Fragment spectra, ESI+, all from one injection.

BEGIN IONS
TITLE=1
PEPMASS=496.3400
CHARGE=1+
86.097 4 C5H12N+
104.107 27 C5H14NO+
124.999 10 C2H6O4P+
165.091 1
166.062 3
184.073 100 C5H15NO4P+
185.078 7
258.110 2
313.273 6 C19H37O3+
478.326 5
479.327 1
494.565 5
496.339 13 C24H51NO7P+ (precursor)
END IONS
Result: LPC 16:0, C24H50NO7P, [M+H]+; lysophosphatidylcholine by its class-specific fragments. RT = 4.8 min

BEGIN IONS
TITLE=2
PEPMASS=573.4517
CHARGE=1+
95.087 44 C7H11+
97.102 31 C7H13+
109.101 37 C8H13+
121.101 35 C9H13+
123.117 52 C9H15+
125.097 41 C8H13O+
131.086 33 C10H11+
133.103 43
135.117 33 C10H15+
147.118 49 C11H15+
149.133 31 C11H17+
161.133 68 C12H17+
279.232 100 C18H31O2+
369.315 44 C26H41O+
387.325 93 C26H43O2+
389.343 41 C26H45O2+
459.345 49
461.362 43 C29H49O4+
537.432 32 C36H57O3+
555.441 88 C36H59O4+
557.454 59
571.431 42
END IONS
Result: Best ion formula, uncertain: C36H61O5+. (p = 0.88). RT = 7.5 min

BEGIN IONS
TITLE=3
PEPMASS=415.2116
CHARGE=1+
91.052 8
107.086 17 C8H11+
119.086 100 C9H11+
120.088 6
133.067 8
135.080 12 C9H11O+
137.061 11
159.079 7
160.991 30
161.998 5
171.118 7
179.001 14
189.014 6
193.017 8
197.015 9
337.075 7
352.099 12
367.119 14
370.114 13
385.131 12
403.144 7
413.273 22
END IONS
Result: Composition C24H31O6+; not identified further. (p = 0.98). RT = 4.1 min

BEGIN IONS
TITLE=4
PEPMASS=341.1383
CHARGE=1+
129.070 10 C10H9+
151.039 71 C8H7O3+
157.065 20 C11H9O+
174.067 13 C11H10O2+•
175.075 10 C11H11O2+
189.091 58 C12H13O2+
217.085 53 C13H13O3+
218.092 20
249.090 9
266.094 10
267.102 14 C17H15O3+
281.118 15 C18H17O3+
282.089 12 C17H14O4+•
283.097 17 C17H15O4+
284.103 10
297.112 100 C18H17O4+
298.117 37
309.113 13 C19H17O4+
310.119 15 C19H18O4+•
325.107 73 C19H17O5+
326.114 36
341.135 46 C20H21O5+ (precursor)
END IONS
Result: Formula C20H20O5, ion [M+H]+. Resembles alpha-guaiaconic acid (COc1cc(-c2oc(-c3ccc(O)c(OC)c3)c(C)c2C)ccc1O) but not peak for peak; possibly an isomer. RT = 4.0 min

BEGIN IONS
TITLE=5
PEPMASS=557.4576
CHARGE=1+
81.070 9 C6H9+
95.086 24 C7H11+
109.101 13 C8H13+
119.086 16 C9H11+
121.101 17 C9H13+
131.085 15 C10H11+
133.102 11 C10H13+
135.117 11 C10H15+
145.101 12 C11H13+
149.094 10
161.132 9 C12H17+
167.105 10
173.134 9
277.217 10 C18H29O2+
279.230 10
331.258 9
377.339 10
461.369 9
521.436 10 C36H57O2+
539.446 12 C36H59O3+
555.440 11
557.456 100 C36H61O4+ (precursor)
END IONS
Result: Composition C36H61O4+; not identified further. (p = 0.99). RT = 7.3 min

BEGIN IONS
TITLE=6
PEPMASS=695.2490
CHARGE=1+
137.060 28 C8H9O2+
138.063 3
151.039 100 C8H7O3+
152.042 9
189.055 4
201.091 3
231.066 6 C13H11O4+
257.080 3
259.097 12 C15H15O4+
265.087 4
297.113 36 C18H17O4+
298.116 8
307.096 5 C19H15O4+
313.108 3
321.113 8 C20H17O4+
323.126 5
335.128 4 C21H19O4+
339.123 6 C20H19O5+
341.103 4
419.149 3
553.187 5 C33H29O8+
677.238 4 C40H37O10+
END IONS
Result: Composition C40H39O11+; not identified further. (p = 0.95). RT = 3.4 min

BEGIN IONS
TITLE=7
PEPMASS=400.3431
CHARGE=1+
74.936 4
85.029 100 C4H5O2+
86.032 6
98.962 4
115.963 26
116.970 8
117.961 10
119.956 3
121.104 4
126.967 6
128.962 5
131.081 4
144.102 11 C7H14NO2+
149.982 3
151.075 9 C9H11O2+
213.164 4
231.086 3
239.236 5
247.933 5
283.260 7
341.269 17 C20H37O4+
400.342 62 C23H46NO4+ (precursor)
END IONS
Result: Lipid: CAR 16:0 (C23H45NO4, [M+H]+). RT = 5.4 min

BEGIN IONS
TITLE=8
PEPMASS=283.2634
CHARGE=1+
69.070 39 C5H9+
79.054 30 C6H7+
81.070 43 C6H9+
83.086 62 C6H11+
93.070 73 C7H9+
95.086 69 C7H11+
97.065 51 C6H9O+
97.101 57 C7H13+
107.086 91 C8H11+
109.101 44 C8H13+
111.081 31 C7H11O+
111.117 18 C8H15+
121.101 82 C9H13+
125.096 26 C8H13O+
135.117 100 C10H15+
139.112 33 C9H15O+
149.132 75 C11H17+
153.128 24 C10H17O+
163.148 52
167.142 14
177.164 24
247.242 22 C18H31+
END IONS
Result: Composition C18H35O2+; not identified further. (p = 1.00). RT = 5.5 min

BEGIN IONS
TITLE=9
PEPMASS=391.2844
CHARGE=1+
107.086 11 C8H11+
109.101 9 C8H13+
121.101 9 C9H13+
133.101 12 C10H13+
145.101 69 C11H13+
147.117 18 C11H15+
149.133 25 C11H17+
159.117 17 C12H15+
161.133 14 C12H17+
185.132 10 C14H17+
199.149 28 C15H19+
201.164 19 C15H21+
213.164 23 C16H21+
215.179 22 C16H23+
227.180 14 C17H23+
245.153 10 C16H21O2+
309.258 100 C23H33+
310.262 22
319.242 10 C24H31+
337.253 23 C24H33O+
355.263 47 C24H35O2+
356.266 11
END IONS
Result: [M+H]+, C24H38O4, CC(CCC(=O)O)C1CCC2C3CCC4CC(O)CCC4(C)C3CC(=O)C12C, 12-Ketolithocholic acid [level 2]. RT = 3.9 min

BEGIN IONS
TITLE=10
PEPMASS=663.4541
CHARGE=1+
121.014 3
136.061 5
137.008 4
311.296 14
383.144 10
384.145 4
439.156 4
439.203 30 C26H32O4P+
440.206 9
495.267 100 C30H40O4P+
496.269 34
523.374 3
551.331 66
552.331 32
553.327 4
607.390 37 C38H56O4P+
608.394 16
609.403 6
660.430 3
660.475 4
661.461 12
663.449 18 C42H64O4P+ (precursor)
END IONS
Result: Level 2: Tris(2,4-di-tert-butylphenyl)phosphate | C42H63O4P | [M+H]+ | CC(C)(C)c1ccc(OP(=O)(Oc2ccc(C(C)(C)C)cc2C(C)(C)C)Oc2ccc(C(C)(C)C)cc2C(C)(C)C)c(C(C)(C)C)c1. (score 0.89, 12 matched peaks). RT = 7.7 min

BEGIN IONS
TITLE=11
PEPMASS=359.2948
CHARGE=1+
81.070 25 C6H9+
93.071 29 C7H9+
95.086 48 C7H11+
107.086 50 C8H11+
109.101 47 C8H13+
119.085 15 C9H11+
121.101 64 C9H13+
123.117 16 C9H15+
133.102 22 C10H13+
135.117 100 C10H15+
147.118 23 C11H15+
149.132 82 C11H17+
161.133 21 C12H17+
163.148 44 C12H19+
175.148 15 C13H19+
177.127 20 C12H17O+
177.163 15
181.121 17
189.164 15 C14H21+
195.137 26 C12H19O2+
203.180 15 C15H23+
359.294 45 C24H39O2+ (precursor)
END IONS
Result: Composition C24H39O2+; not identified further. May be an in-source fragment. (p = 1.00). RT = 5.2 min

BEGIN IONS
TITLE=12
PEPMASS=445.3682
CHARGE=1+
81.071 6
105.071 4
109.102 5 C8H13+
137.096 6 C9H13O+
149.097 18 C10H13O+
163.111 10 C11H15O+
165.091 100 C10H13O2+
175.111 7 C12H15O+
177.092 15 C11H13O2+
177.165 4
178.095 5
189.089 6
191.104 8
201.126 5
203.108 8 C13H15O2+
205.122 20 C13H17O2+
219.142 5
231.137 11
233.153 3
345.279 4
356.260 4
427.355 8
END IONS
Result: Composition C29H49O3+; not identified further. Likely class: Prenol lipids. (p = 1.00). RT = 6.8 min.
Ranked candidates for C29H48O3 [M+H]+: Cc1c(C)c2c(c(C)c1O)CC(=O)C(C)(CCCC(C)CCCC(C)CCCC(C)C)O2, p=0.09; Cc1c(C)c2c(c(C)c1O)CCC(C)(CCCC(C)CCCC(C)CCCC1(C)CO1)O2 (in silico), p=0.07; Cc1c(C)c2c(c(C)c1O)CCC(C)(CCCC(C)CCCC(C)CCC1OC1(C)C)O2 (in silico), p=0.03; not listed, p=0.81

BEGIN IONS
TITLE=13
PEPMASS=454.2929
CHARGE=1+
71.087 2
81.070 2
83.086 1
85.101 3
95.086 4 C7H11+
98.985 3
109.102 3
123.115 1
155.010 5 C3H8O5P+
173.022 2
198.056 1
216.063 1
221.226 1
239.236 3
257.246 2
282.278 16
283.283 3
313.274 100 C19H37O3+
314.278 23
315.279 3
393.240 1
END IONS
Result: Level 3: LPE 16:0 | C21H44NO7P | [M+H]+. RT = 4.8 min

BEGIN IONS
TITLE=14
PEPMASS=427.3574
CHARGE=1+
69.071 2
81.071 2
107.085 2
109.101 4 C8H13+
137.097 5 C9H13O+
149.096 14 C10H13O+
151.075 2
163.111 10 C11H15O+
165.091 100 C10H13O2+
166.094 12
175.112 6 C12H15O+
177.091 9 C11H13O2+
179.108 3
189.090 6
189.129 3
191.106 11
203.107 12 C13H15O2+
205.122 12 C13H17O2+
206.128 3
217.123 2
219.138 4 C14H19O2+
427.352 3
END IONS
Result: Composition C29H47O2+; not identified further. (p = 0.94). RT = 6.8 min.
Ranked candidates for C29H46O2 [M+H]+: CC(C)=CCCC(C)=CCCC(C)CCCC1(C)CCc2c(C)c(O)c(C)c(C)c2O1, p=0.48; not listed, p=0.52

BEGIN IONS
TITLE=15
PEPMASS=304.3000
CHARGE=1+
91.055 97 C7H7+
92.057 10
95.084 2
174.903 2
180.102 3
212.237 100 C14H30N+
213.240 7
302.307 2
304.300 83 C21H38N+ (precursor)
END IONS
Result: [M]+ of C21H38N: Benzododecinium, CCCCCCCCCCCC[N+](C)(C)Cc1ccccc1, or an isomer much like it. (p = 0.97). RT = 4.8 min.
Ranked candidates for C21H38N [M]+: Benzododecinium, CCCCCCCCCCCC[N+](C)(C)Cc1ccccc1, p=0.97; not listed, p=0.03

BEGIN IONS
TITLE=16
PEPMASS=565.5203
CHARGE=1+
83.087 12
95.086 25 C7H11+
97.066 10
97.101 18 C7H13+
107.086 9 C8H11+
109.102 18 C8H13+
111.118 9
121.102 25 C9H13+
135.117 45 C10H15+
139.112 20 C9H15O+
142.938 17
149.132 23 C11H17+
153.128 16 C10H17O+
163.147 19
167.144 13 C11H19O+
181.159 11 C12H21O+
247.243 47 C18H31+
265.253 100 C18H33O+
266.255 22
283.262 10
529.495 13
562.414 11
END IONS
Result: Composition C36H69O4+; not identified further. (p = 1.00). RT = 7.1 min

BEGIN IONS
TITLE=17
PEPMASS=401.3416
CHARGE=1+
81.070 1
95.086 1
109.065 5 C7H9O+
115.962 2
117.960 1
120.080 6
121.064 1
137.060 100 C8H9O2+
138.063 8
149.095 2
151.076 3
163.076 12 C10H11O2+
164.078 2
166.088 2
177.091 27 C11H13O2+
178.093 3
191.107 12 C12H15O2+
192.110 2
311.297 1
327.225 2
END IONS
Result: Composition C27H45O2+; not identified further. Likely class: Prenol lipids. (p = 0.99). RT = 6.9 min.
Ranked candidates for C27H44O2 [M+H]+: CC(=CCCC1(C)CCc2cc(O)cc(C)c2O1)CCCC(C)CCCC(C)C, p=0.30; not listed, p=0.70

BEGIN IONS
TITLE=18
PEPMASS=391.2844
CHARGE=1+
93.070 18 C7H9+
107.086 22 C8H11+
119.086 21 C9H11+
131.085 26 C10H11+
133.101 33 C10H13+
145.101 32 C11H13+
147.117 44 C11H15+
149.023 24 C8H5O3+
149.133 20 C11H17+
159.118 61 C12H15+
161.132 54 C12H17+
173.133 26 C13H17+
187.148 20 C14H19+
199.149 38 C15H19+
201.163 21 C15H21+
213.163 37 C16H21+
215.179 24 C16H23+
309.258 19 C23H33+
327.269 22 C23H35O+
337.251 34
355.263 100 C24H35O2+
356.265 20
END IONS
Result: Ion C24H39O4+, likely [M+H]+ of C24H38O4; structure open. Likely class: Steroids and steroid derivatives. (p = 0.79). RT = 3.8 min.
Ranked candidates: CC(CCC(=O)O)C1CCC2C3CC(=O)C4CC(O)CCC4(C)C3CCC12C as [M+H]+, p=0.16; 3beta,7beta-Dihydroxychol-5-en-24-oic Acid, CC(CCC(=O)O)C1CCC2C3C(O)C=C4CC(O)CCC4(C)C3CCC12C as [M+H]+, p=0.06; Muricholic acid, CC(CCC(=O)O)C1CCC2C3C(O)C(O)C4CC(O)CCC4(C)C3CCC12C as [M+H-H2O]+, p=0.04; 12alpha-hydroxy-3-oxo-5beta-cholan-24-oate, CC(CCC(=O)O)C1CCC2C3CCC4CC(=O)CCC4(C)C3CC(O)C12C as [M+H]+, p=0.04; not listed, p=0.70

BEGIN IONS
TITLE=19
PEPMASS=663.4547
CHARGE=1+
121.014 3
123.041 3
137.007 3
264.272 3
311.295 11
383.149 7
439.203 42 C26H32O4P+
440.209 13
441.215 3
495.268 100 C30H40O4P+
496.269 21
497.266 6
551.326 61
552.330 27
553.332 4
607.392 35 C38H56O4P+
608.395 15
660.438 3
660.483 3
661.440 4
661.494 7
663.454 20 C42H64O4P+ (precursor)
END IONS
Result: Level 2: Tris(2,4-di-tert-butylphenyl)phosphate | C42H63O4P | [M+H]+ | P(=O)(Oc1ccc(C(C)(C)C)cc1C(C)(C)C)(Oc1ccc(C(C)(C)C)cc1C(C)(C)C)Oc1ccc(C(C)(C)C)cc1C(C)(C)C. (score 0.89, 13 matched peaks). RT = 7.8 min

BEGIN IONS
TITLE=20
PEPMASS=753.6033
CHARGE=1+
95.085 4 C7H11+
135.117 9 C10H15+
149.132 13 C11H17+
163.148 11 C12H19+
177.164 8 C13H21+
181.122 5 C11H17O2+
191.180 4 C14H23+
195.138 12 C12H19O2+
205.159 4 C14H21O+
209.154 7 C13H21O2+
223.169 5 C14H23O2+
235.170 4 C15H23O2+
245.227 4 C18H29+
249.185 9 C16H25O2+
263.200 8 C17H27O2+
277.216 4 C18H29O2+
323.274 12 C24H35+
341.284 20 C24H37O+
342.288 5
359.295 100 C24H39O2+
360.298 28
751.480 11
END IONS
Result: Composition C48H81O6+; not identified further. (p = 1.00). RT = 5.3 min

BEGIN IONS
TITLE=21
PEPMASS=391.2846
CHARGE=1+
95.086 13 C7H11+
107.086 14 C8H11+
119.085 13 C9H11+
131.086 11 C10H11+
133.101 15 C10H13+
135.117 14 C10H15+
145.102 24 C11H13+
147.117 25 C11H15+
159.117 31 C12H15+
161.132 19 C12H17+
173.132 25 C13H17+
185.132 14 C14H17+
199.149 31 C15H19+
213.164 20 C16H21+
227.143 13
227.179 13 C17H23+
241.159 15
319.242 24 C24H31+
337.253 68 C24H33O+
338.256 15
355.263 100 C24H35O2+
356.266 22
END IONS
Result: Composition C24H39O4+; not identified further. May be an in-source fragment. (p = 1.00). RT = 3.9 min

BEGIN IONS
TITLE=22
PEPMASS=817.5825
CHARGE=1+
213.164 1
245.154 3
259.169 1
319.243 2
337.253 5 C24H33O+
338.257 1
355.264 100 C24H35O2+
356.267 29
357.270 4
373.274 54 C24H37O3+
374.277 15
375.280 2
391.285 2
END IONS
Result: Composition C48H81O10+; not identified further. (p = 1.00). RT = 3.5 min

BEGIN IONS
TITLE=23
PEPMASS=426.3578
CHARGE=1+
83.085 3
85.029 100 C4H5O2+
86.032 3
95.087 4 C7H11+
109.102 5 C8H13+
121.100 3
135.116 5 C10H15+
144.102 13 C7H14NO2+
163.152 3
165.090 27
205.123 6 C13H17O2+
269.174 3
283.194 5
321.214 3
324.329 3
339.219 4
357.238 3
367.285 9 C22H39O4+
368.284 3
373.227 3
385.235 3
426.359 77 C25H48NO4+ (precursor)
END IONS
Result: [M+H]+ of CAR 18:1, C25H47NO4 (rule-based lipid annotation). RT = 5.6 min

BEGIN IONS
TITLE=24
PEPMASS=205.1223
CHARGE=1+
103.055 19 C8H7+
105.070 36 C8H9+
115.055 21 C9H7+
116.063 13 C9H8+•
117.069 23 C9H9+
128.062 15 C10H8+•
129.070 28 C10H9+
130.078 63 C10H10+•
131.049 31 C9H7O+
144.058 27 C10H8O+•
145.065 38 C10H9O+
145.101 100 C11H13+
147.045 11 C9H7O2+
148.052 19 C9H8O2+•
155.060 13
158.072 55 C11H10O+•
159.080 18 C11H11O+
161.060 45 C10H9O2+
162.066 12
173.097 54 C12H13O+
175.074 23
176.084 25 C11H12O2+•
END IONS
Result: Composition C13H17O2+; not identified further. (p = 0.98). RT = 4.2 min

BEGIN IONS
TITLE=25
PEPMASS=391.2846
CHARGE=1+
105.070 19 C8H9+
121.101 33 C9H13+
131.087 19 C10H11+
133.101 33 C10H13+
135.117 22 C10H15+
145.101 42 C11H13+
147.117 52 C11H15+
159.117 39 C12H15+
161.132 67 C12H17+
187.148 25 C14H19+
199.149 43
201.164 47 C15H21+
213.166 32
215.180 51 C16H23+
309.258 77 C23H33+
319.243 23 C24H31+
327.268 75 C23H35O+
337.253 49 C24H33O+
338.258 20
355.263 100 C24H35O2+
356.266 20
373.275 22 C24H37O3+
END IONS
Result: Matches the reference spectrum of 12-Ketolithocholic acid. Formula C24H38O4, ion [M+H]+, structure CC(CCC(=O)O)C1CCC2C3CCC4CC(O)CCC4(C)C3CC(=O)C12C. RT = 3.8 min
